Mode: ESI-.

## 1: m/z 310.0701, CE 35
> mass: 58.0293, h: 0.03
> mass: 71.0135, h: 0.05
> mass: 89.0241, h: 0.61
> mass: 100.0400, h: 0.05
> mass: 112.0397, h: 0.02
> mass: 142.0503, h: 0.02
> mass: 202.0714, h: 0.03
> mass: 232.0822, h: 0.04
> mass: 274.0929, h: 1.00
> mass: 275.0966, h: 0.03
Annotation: Fragments: 274.0929 C11H16NO7-, 100.0400 C4H6NO2-, 89.0241 C3H5O3-. Likely formula C11H17NO7 ([M+Cl]-, ion C11H17ClNO7-). Confidence 0.90. RT = 2.8 min.
Candidates for C11H17NO7 [M+Cl]-, with the chance of each: CC(O)=NC1C2OCC(O2)C(O)C1OC(C)C(=O)O (0.48); CC(=O)NC1C2COC(O2)C(O)C1OC(C)C(=O)O (0.03); not listed (0.49)

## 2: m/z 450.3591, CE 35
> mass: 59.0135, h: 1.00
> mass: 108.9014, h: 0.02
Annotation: Tentative composition C27H48NO4-. Confidence 0.82. RT = 2.9 min

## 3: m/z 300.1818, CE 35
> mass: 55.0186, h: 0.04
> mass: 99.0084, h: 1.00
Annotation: Likely formula C15H27NO5 ([M-H]-, ion C15H26NO5-). Confidence 0.97. RT = 2.9 min

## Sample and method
Sample origin: Vibrio cholerae
Instrument: Thermo Fusion Orbitrap
Material: bacterial cells
Strain: N16961 background
Method: hilic neg
Run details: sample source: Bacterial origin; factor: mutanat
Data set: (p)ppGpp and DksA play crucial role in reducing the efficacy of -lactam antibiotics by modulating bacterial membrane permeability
